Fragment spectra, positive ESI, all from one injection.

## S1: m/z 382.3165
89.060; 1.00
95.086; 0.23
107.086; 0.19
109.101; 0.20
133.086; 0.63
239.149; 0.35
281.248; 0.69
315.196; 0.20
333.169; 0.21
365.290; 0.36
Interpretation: Likely formula C19H40O6 ([M+NH4]+, ion C19H44NO6+). Likely class: Organooxygen compounds. Estimated probability 0.95. RT 9.9 min.
Peak formulas, by exact mass: 89.060: C4H9O2+; 95.086: C7H11+; 107.086: C8H11+; 109.101: C8H13+; 133.086: C6H13O3+; 239.149: C10H23O6+; 281.248: C18H33O2+; 365.290: C19H41O6+ (NH3 lost)

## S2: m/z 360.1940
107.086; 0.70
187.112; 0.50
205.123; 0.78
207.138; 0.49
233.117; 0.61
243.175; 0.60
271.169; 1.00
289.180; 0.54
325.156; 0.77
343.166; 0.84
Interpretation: Composition C18H31ClNO4+; not identified further. Estimated probability 0.91. RT 9.9 min.
Peak formulas, by exact mass: 107.086: C8H11+; 187.112: C13H15O+; 207.138: C13H19O2+; 243.175: C17H23O+; 325.156: C18H26ClO3+ (H2O + NH3 lost)

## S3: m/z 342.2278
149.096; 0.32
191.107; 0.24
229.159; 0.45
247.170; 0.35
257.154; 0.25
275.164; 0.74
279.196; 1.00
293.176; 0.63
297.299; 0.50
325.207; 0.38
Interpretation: Likely formula C18H28O5 ([M+NH4]+, ion C18H32NO5+). Estimated probability 0.96. RT 9.9 min.
Peak formulas, by exact mass: 149.096: C10H13O+; 229.159: C16H21O+; 247.170: C16H23O2+ (C2H9NO3 lost); 257.154: C17H21O2+ (CH11NO3 lost); 275.164: C17H23O3+ (CH9NO2 lost); 279.196: C17H27O3+ (CH5NO2 lost)

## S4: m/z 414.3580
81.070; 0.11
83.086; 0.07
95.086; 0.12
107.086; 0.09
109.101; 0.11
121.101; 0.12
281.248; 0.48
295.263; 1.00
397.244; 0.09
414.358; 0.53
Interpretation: Tentative composition C24H48NO4+. Estimated probability 0.84. RT 9.9 min.
Peak formulas, by exact mass: 81.070: C6H9+; 83.086: C6H11+; 95.086: C7H11+; 107.086: C8H11+; 109.101: C8H13+; 121.101: C9H13+; 281.248: C18H33O2+; 295.263: C19H35O2+; 414.358: precursor

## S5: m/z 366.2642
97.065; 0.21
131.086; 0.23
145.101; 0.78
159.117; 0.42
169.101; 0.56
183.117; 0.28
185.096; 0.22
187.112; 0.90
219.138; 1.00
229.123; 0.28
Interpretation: Likely formula C21H32O4 ([M+NH4]+, ion C21H36NO4+). Estimated probability 0.97. RT 10.0 min.
Peak formulas, by exact mass: 97.065: C6H9O+; 131.086: C10H11+; 145.101: C11H13+; 159.117: C12H15+; 169.101: C13H13+; 183.117: C14H15+; 185.096: C13H13O+; 187.112: C13H15O+; 219.138: C14H19O2+

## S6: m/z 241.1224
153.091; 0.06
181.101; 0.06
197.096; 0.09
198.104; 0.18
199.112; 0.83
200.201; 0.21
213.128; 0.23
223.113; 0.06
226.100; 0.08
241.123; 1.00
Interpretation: Composition C16H17O2+; not identified further. Estimated probability 1.00. RT 10.0 min.
Peak formulas, by exact mass: 153.091: C9H13O2+ (C7H4 lost); 181.101: C14H13+ (C2H4O2 lost); 197.096: C14H13O+ (C2H4O lost); 198.104: C14H14O+•; 199.112: C14H15O+ (C2H2O lost); 213.128: C15H17O+ (CO lost); 223.113: C16H15O+ (H2O lost); 241.123: precursor

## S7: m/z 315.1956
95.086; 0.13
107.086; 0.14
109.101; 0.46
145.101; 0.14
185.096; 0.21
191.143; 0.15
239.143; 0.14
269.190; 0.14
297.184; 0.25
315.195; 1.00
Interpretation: Composition C20H27O3+; not identified further. Estimated probability 1.00. RT 10.0 min.
Peak formulas, by exact mass: 95.086: C7H11+; 107.086: C8H11+; 109.101: C8H13+; 145.101: C11H13+; 185.096: C13H13O+; 191.143: C13H19O+; 239.143: C17H19O+ (C3H8O2 lost); 269.190: C19H25O+ (CH2O2 lost); 297.184: C20H25O2+ (H2O lost); 315.195: precursor

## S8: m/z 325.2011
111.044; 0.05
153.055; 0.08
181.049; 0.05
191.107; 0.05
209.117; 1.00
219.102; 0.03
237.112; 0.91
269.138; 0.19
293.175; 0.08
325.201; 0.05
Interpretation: Tentative composition C18H29O5+. Estimated probability 0.84. RT 10.0 min.
Peak formulas, by exact mass: 111.044: C6H7O2+; 153.055: C8H9O3+; 181.049: C9H9O4+; 191.107: C12H15O2+; 209.117: C12H17O3+; 237.112: C13H17O4+ (C5H12O lost); 269.138: C14H21O5+ (C4H8 lost); 293.175: C17H25O4+ (CH4O lost); 325.201: precursor

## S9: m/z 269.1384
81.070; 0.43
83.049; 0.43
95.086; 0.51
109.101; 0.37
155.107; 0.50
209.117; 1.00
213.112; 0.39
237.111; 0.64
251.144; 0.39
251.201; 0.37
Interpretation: Likely formula C14H20O5 ([M+H]+, ion C14H21O5+). Estimated probability 0.93. RT 10.0 min.
Peak formulas, by exact mass: 81.070: C6H9+; 83.049: C5H7O+; 95.086: C7H11+; 109.101: C8H13+; 155.107: C9H15O2+; 209.117: C12H17O3+ (C2H4O2 lost); 213.112: C11H17O4+ (C3H4O lost)

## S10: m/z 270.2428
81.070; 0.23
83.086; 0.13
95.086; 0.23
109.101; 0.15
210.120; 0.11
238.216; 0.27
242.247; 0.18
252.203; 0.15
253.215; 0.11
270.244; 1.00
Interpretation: Composition C16H32NO2+; not identified further. Estimated probability 1.00. RT 10.0 min.
Peak formulas, by exact mass: 81.070: C6H9+; 83.086: C6H11+; 95.086: C7H11+; 109.101: C8H13+; 238.216: C15H28NO+ (CH4O lost); 242.247: C15H32NO+ (CO lost); 270.244: precursor

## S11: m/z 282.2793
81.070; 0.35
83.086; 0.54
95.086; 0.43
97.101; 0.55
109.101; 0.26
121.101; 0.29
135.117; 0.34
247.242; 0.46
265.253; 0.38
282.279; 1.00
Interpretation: Composition C18H36NO+; not identified further. Likely class: Fatty Acyls. Estimated probability 1.00. RT 10.1 min.
Peak formulas, by exact mass: 81.070: C6H9+; 83.086: C6H11+; 95.086: C7H11+; 97.101: C7H13+; 109.101: C8H13+; 121.101: C9H13+; 135.117: C10H15+; 247.242: C18H31+ (H2O + NH3 lost); 265.253: C18H33O+ (NH3 lost); 282.279: precursor

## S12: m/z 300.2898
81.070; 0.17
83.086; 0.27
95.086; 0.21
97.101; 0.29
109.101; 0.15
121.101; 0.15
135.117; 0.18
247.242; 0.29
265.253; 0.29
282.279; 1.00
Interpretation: Composition C18H38NO2+; not identified further. Estimated probability 1.00. RT 10.1 min.
Peak formulas, by exact mass: 81.070: C6H9+; 83.086: C6H11+; 95.086: C7H11+; 97.101: C7H13+; 109.101: C8H13+; 121.101: C9H13+; 135.117: C10H15+; 247.242: C18H31+ (2 H2O + NH3 lost); 265.253: C18H33O+ (H2O + NH3 lost); 282.279: C18H36NO+ (H2O lost)

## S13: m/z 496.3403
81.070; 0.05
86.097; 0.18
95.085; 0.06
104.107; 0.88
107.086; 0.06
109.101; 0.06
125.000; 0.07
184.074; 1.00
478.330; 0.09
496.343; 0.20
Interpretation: lysophosphatidylcholine; LPC 16:0; C24H50NO7P; [M+H]+. RT 10.1 min.
Peak formulas, by exact mass: 81.070: C6H9+; 86.097: C5H12N+; 95.085: C7H11+; 104.107: C5H14NO+; 107.086: C8H11+; 109.101: C8H13+; 125.000: C2H6O4P+; 184.074: C5H15NO4P+; 478.330: C24H49NO6P+ (H2O lost); 496.343: precursor

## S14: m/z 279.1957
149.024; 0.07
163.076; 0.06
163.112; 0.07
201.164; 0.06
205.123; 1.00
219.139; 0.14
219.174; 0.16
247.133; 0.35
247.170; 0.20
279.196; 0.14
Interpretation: Composition C17H27O3+; not identified further. Estimated probability 1.00. RT 10.1 min.
Peak formulas, by exact mass: 163.076: C10H11O2+; 163.112: C11H15O+; 201.164: C15H21+ (C2H6O3 lost); 205.123: C13H17O2+ (C4H10O lost); 219.139: C14H19O2+ (C3H8O lost); 219.174: C15H23O+ (C2H4O2 lost); 247.170: C16H23O2+ (CH4O lost); 279.196: precursor

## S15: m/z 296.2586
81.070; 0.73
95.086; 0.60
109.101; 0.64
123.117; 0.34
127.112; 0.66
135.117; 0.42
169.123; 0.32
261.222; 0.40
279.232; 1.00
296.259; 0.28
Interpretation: Composition C18H34NO2+; not identified further. Likely class: Fatty Acyls. Estimated probability 1.00. RT 10.1 min.
Peak formulas, by exact mass: 81.070: C6H9+; 95.086: C7H11+; 109.101: C8H13+; 123.117: C9H15+; 127.112: C8H15O+; 135.117: C10H15+; 169.123: C10H17O2+; 261.222: C18H29O+ (H2O + NH3 lost); 279.232: C18H31O2+ (NH3 lost); 296.259: precursor

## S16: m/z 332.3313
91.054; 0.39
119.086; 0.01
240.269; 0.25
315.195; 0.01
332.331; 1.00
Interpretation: Composition C23H42N+; not identified further. Likely class: Benzene and substituted derivatives. Estimated probability 1.00. RT 10.1 min.
Peak formulas, by exact mass: 91.054: C7H7+; 240.269: C16H34N+ (C7H8 lost); 332.331: precursor

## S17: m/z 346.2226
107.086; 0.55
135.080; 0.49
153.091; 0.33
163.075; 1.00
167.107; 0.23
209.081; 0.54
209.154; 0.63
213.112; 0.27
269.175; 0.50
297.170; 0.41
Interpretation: Likely formula C17H28O6 ([M+NH4]+, ion C17H32NO6+). Estimated probability 0.99. RT 10.1 min.
Peak formulas, by exact mass: 107.086: C8H11+; 135.080: C9H11O+; 153.091: C9H13O2+; 163.075: C10H11O2+; 167.107: C10H15O2+; 209.154: C13H21O2+; 213.112: C11H17O4+; 269.175: C15H25O4+ (C2H7NO2 lost); 297.170: C16H25O5+ (CH7NO lost)

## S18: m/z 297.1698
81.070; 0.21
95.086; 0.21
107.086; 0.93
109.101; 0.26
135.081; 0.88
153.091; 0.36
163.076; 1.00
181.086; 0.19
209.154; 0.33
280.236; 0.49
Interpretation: Composition C16H25O5+; not identified further. Estimated probability 0.99. RT 10.1 min.
Peak formulas, by exact mass: 81.070: C6H9+; 95.086: C7H11+; 107.086: C8H11+; 109.101: C8H13+; 135.081: C9H11O+; 153.091: C9H13O2+; 163.076: C10H11O2+; 181.086: C10H13O3+; 209.154: C13H21O2+ (C3H4O3 lost)

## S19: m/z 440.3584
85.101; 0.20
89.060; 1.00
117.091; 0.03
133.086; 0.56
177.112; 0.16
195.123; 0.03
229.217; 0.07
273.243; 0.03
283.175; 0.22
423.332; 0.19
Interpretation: Likely formula C22H46O7 ([M+NH4]+, ion C22H50NO7+). Likely class: Organooxygen compounds. Estimated probability 1.00. RT 10.2 min.
Structure candidates for C22H46O7 [M+NH4]+, most likely first: CCCCCCCCCCOCCOCCOCCOCCOCCOCCO: 0.45; CC(C)CCCCCCCOCCOCCOCCOCCOCCOCCO: 0.06; none of these: 0.49
Peak formulas, by exact mass: 85.101: C6H13+; 89.060: C4H9O2+; 133.086: C6H13O3+; 177.112: C8H17O4+; 229.217: C14H29O2+; 283.175: C12H27O7+; 423.332: C22H47O7+ (NH3 lost)

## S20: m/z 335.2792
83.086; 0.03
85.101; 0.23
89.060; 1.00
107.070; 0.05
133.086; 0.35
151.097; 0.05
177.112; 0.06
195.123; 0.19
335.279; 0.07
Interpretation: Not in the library, but it fragments like Tetraethyleneglycol monobutyl ether (CCCCOCCOCCOCCOCCO) offset by +84.0939 = +C6H12. That gives C18H38O5 ([M+H]+). Treat the relationship as a lead only. RT 10.2 min.
Peak formulas, by exact mass: 83.086: C6H11+; 107.070: C4H11O3+; 151.097: C6H15O4+; 195.123: C8H19O5+; 335.279: precursor

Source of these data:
Source given for the study: Ocean Environmental Samples
Mass spectrometer: Q Exactive
Run details: method: Q Exactive
Study: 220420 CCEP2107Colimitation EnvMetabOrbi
Keywords: Ocean
Accession: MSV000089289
